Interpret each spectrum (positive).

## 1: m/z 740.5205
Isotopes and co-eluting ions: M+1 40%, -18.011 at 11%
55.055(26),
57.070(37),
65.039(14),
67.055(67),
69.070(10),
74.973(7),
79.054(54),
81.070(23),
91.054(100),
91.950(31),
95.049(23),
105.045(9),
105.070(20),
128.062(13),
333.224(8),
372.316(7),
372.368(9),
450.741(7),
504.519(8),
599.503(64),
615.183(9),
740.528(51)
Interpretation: Fragments: 599.503 C39H67O4+, 91.054 C7H7+, 79.054 C6H7+, 67.055 C5H7+, 57.070 C4H9+, 55.055 C4H7+. [M+H]+ of PE 36:4, C41H74NO8P (rule-based lipid annotation). tR 421 s. CE 53.

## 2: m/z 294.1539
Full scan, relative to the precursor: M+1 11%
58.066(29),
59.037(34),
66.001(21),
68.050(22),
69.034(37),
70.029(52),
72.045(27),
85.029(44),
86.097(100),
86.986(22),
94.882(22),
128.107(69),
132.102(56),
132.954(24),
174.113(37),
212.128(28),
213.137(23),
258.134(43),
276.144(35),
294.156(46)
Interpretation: C12H24NO7+; most likely C12H23NO7 as [M+H]+. No structure assigned. (p = 0.98). tR 421 s. CE 53.
Candidates for C12H23NO7 [M+H]+, with the chance of each: 0.42 CC(C)CC(NC(C=O)C(O)C(O)C(O)CO)C(=O)O; 0.03 CC(C)CC(N)C(=O)OC1C(O)OC(CO)C(O)C1O; 0.03 CC(C)CC(N)C(=O)OC(C=O)C(O)C(O)C(O)CO; 0.52 not listed

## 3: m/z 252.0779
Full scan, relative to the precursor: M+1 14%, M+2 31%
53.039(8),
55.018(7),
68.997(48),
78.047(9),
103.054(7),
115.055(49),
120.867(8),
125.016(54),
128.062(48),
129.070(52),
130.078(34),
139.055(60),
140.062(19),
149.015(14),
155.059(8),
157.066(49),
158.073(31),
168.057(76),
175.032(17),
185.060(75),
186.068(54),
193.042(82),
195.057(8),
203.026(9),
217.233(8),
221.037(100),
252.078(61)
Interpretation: Fragments: 221.037 C12H10ClO2+, 193.042 C11H10ClO+, 186.068 C9H13ClNO+, 168.057 C9H11ClN+, 139.055 C11H7+, 125.016 C7H6Cl+. The ion is C13H15ClNO2+. (p = 0.95). tR 372 s. CE 53.

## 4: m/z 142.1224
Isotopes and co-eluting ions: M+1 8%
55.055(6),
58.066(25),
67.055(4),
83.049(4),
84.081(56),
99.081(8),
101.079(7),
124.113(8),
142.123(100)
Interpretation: The ion is C8H16NO+. (p = 1.00). tR 431 s. CE 53.

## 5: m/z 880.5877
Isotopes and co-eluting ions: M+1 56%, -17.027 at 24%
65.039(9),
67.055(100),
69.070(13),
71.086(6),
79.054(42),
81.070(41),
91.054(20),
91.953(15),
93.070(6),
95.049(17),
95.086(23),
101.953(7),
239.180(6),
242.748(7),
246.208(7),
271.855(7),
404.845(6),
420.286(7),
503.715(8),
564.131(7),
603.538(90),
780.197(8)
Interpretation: phosphatidylinositol; PI 36:2; C45H83O13P; [M+NH4]+. tR 428 s. CE 53.

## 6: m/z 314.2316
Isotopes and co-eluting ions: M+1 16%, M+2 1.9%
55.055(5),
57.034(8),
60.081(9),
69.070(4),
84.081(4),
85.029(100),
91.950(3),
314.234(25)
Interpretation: Fragments: 85.029 C4H5O2+, 60.081 C3H10N+. The ion is C17H32NO4+. Class: Fatty Acyls. (p = 1.00). tR 385 s. CE 53.

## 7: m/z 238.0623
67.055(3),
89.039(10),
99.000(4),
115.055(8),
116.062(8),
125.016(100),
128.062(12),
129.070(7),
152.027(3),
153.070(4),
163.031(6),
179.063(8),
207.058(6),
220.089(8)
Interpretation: The ion is C12H13ClNO2+. Class: Benzene and substituted derivatives. (p = 0.95). tR 389 s. CE 53.

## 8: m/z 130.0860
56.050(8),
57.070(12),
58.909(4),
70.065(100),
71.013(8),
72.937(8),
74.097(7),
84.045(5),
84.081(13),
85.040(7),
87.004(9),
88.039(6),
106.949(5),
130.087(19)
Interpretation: C6H12NO2+; most likely C6H11NO2 as [M+H]+. No structure assigned. (p = 0.95). tR 408 s. CE 53.
Candidates for C6H11NO2 [M+H]+, with the chance of each: 0.05 3-iminohexanoic acid, CCCC(=N)CC(=O)O; 0.05 O=C(O)CC1CCCN1; 0.90 not listed

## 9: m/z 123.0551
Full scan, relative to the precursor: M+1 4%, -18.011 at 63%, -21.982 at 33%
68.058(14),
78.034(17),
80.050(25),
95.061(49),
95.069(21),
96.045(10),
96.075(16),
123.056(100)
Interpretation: C6H7N2O+; most likely C6H6N2O as [M+H]+. No structure assigned. (p = 0.98). tR 378 s. CE 53.
Candidates for C6H6N2O [M+H]+, with the chance of each: 0.07 Nicotinamide, NC(=O)c1cccnc1; 0.06 2-amino-4-iminocyclohexa-2,5-dien-1-one, N=C1C=CC(=O)C(N)=C1; 0.06 Isonicotinamide, NC(=O)c1ccncc1; 0.03 4,5-dihydro-1H-pyrrolo[3,4-b]pyrrol-6-one, O=C1NCc2cc[nH]c21; 0.78 not listed

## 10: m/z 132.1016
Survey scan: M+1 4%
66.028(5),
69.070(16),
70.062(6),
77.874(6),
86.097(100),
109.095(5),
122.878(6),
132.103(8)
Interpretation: Main product ions: 86.097 C5H12N+, 69.070 C5H9+. C6H14NO2+; most likely C6H13NO2 as [M+H]+. No structure assigned. Class: Carboxylic acids and derivatives. (p = 0.95). tR 418 s. CE 53.
Candidates for C6H13NO2 [M+H]+, with the chance of each: 0.30 Isoleucine, CCC(C)C(N)C(=O)O; 0.07 Leucine, CC(C)CC(N)C(=O)O; 0.03 Norleucine, CCCCC(N)C(=O)O; 0.60 not listed

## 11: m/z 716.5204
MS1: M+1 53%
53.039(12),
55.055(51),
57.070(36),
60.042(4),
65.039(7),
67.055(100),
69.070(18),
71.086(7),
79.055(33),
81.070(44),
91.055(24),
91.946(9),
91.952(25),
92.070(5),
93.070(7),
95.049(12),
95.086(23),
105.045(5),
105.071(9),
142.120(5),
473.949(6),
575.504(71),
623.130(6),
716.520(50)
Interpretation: Peaks explained: 575.504 C37H67O4+, 81.070 C6H9+, 67.055 C5H7+, 55.055 C4H7+. PE 34:2, C39H74NO8P, [M+H]+; phosphatidylethanolamine by its class-specific fragments. tR 428 s. CE 53.

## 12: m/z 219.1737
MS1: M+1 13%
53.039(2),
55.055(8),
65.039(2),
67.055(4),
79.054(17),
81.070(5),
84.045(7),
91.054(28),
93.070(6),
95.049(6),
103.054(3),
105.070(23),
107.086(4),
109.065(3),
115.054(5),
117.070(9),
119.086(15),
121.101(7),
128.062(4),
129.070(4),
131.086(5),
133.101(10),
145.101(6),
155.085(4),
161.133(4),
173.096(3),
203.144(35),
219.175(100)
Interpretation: The ion is C15H23O+. (p = 1.00). tR 402 s. CE 53.

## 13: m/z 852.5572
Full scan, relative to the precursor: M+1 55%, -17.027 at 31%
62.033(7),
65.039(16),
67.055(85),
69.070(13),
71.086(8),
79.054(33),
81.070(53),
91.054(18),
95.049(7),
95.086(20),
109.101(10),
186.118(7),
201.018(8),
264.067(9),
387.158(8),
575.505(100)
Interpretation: [M+NH4]+ of PI 34:2, C43H79O13P (rule-based lipid annotation). tR 428 s. CE 53.

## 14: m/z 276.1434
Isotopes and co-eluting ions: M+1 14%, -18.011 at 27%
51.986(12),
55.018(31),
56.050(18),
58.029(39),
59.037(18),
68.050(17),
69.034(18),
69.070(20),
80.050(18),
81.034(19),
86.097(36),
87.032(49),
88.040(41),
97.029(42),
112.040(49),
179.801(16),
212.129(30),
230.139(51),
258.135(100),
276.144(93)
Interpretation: The ion is C12H22NO6+. (p = 0.97). tR 362 s. CE 53.
Candidates for C12H23NO7 [M+H-H2O]+, with the chance of each: 0.13 CC(C)CC(NC(C=O)C(O)C(O)C(O)CO)C(=O)O; 0.87 not listed

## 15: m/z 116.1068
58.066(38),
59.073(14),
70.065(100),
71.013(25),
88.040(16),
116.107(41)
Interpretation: The ion is C6H14NO+. (p = 1.00). tR 382 s. CE 53.
Candidates for C6H14NO [M]+, with the chance of each: 0.34 Acetonyltrimethylammonium, CC(=O)C[N+](C)(C)C; 0.66 not listed

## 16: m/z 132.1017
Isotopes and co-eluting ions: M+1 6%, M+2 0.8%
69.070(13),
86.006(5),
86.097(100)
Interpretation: The ion is C6H14NO2+. Class: Carboxylic acids and derivatives. (p = 1.00). tR 395 s. CE 53.

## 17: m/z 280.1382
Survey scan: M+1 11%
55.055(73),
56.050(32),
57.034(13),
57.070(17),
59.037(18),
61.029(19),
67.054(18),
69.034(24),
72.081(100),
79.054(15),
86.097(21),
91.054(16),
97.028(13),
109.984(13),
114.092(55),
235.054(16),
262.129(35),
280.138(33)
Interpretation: Assigned ions: 262.129 C11H20NO6+, 114.092 C6H12NO+, 72.081 C4H10N+, 55.055 C4H7+. C11H22NO7+; most likely C11H21NO7 as [M+H]+. No structure assigned. (p = 0.85). tR 408 s. CE 53.
Candidates for C11H21NO7 [M+H]+, with the chance of each: 0.14 CC(C)C(NC1OC(CO)C(O)C(O)C1O)C(=O)O; 0.12 CC(C)C(NC(C=O)C(O)C(O)C(O)CO)C(=O)O; 0.04 Fructosyl valine, CC(C)C(NC1(CO)OC(CO)C(O)C1O)C(=O)O; 0.03 CC(C)C(N)C(=O)OC(C=O)C(O)C(O)C(O)CO; 0.67 not listed

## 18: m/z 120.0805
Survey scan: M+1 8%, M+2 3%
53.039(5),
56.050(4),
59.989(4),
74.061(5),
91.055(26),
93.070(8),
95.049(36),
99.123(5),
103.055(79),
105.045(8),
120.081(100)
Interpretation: Fragments: 103.055 C8H7+, 93.070 C7H9+, 91.055 C7H7+, 56.050 C3H6N+, 53.039 C4H5+. The ion is C8H10N+. May be an in-source fragment. (p = 1.00). tR 402 s. CE 53.

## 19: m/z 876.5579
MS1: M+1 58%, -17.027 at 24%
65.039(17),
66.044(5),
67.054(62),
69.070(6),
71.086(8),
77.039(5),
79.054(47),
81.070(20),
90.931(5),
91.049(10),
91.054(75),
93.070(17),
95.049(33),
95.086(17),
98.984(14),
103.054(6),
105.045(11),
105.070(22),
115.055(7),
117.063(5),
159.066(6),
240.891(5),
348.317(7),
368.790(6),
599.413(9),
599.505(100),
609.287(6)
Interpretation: Fragments: 599.505 C39H67O4+, 91.054 C7H7+, 67.054 C5H7+. Lipid: PI 36:4 (C45H79O13P, [M+NH4]+). Sum composition; the individual chains are not resolved. tR 418 s. CE 53.

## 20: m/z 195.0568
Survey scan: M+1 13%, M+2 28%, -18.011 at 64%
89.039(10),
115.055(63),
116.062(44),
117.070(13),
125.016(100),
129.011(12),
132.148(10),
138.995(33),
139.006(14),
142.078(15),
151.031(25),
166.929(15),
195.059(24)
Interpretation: Fragment formulas: 125.016 C7H6Cl+, 115.055 C9H7+. The ion is C11H12ClO+. (p = 0.99). tR 395 s. CE 53.

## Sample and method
Source: Rattus norvegicus
MS platform: Thermo Q Exactive Orbitrap
Preparation in this study: Serum (100 µL) extracted with cold methanol/acetone/acetonitrile (1:1:1), dried, reconstituted in methanol/acetonitrile; ZIC-HILIC LC-HRMS on Q Exactive Orbitrap, data-dependent MS2, Compound Discoverer.
Material: serum
Treatment: fluoxetine
Dose: 15 mg/kg/day
Health: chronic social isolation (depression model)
Time: 3 weeks treatment
Dataset: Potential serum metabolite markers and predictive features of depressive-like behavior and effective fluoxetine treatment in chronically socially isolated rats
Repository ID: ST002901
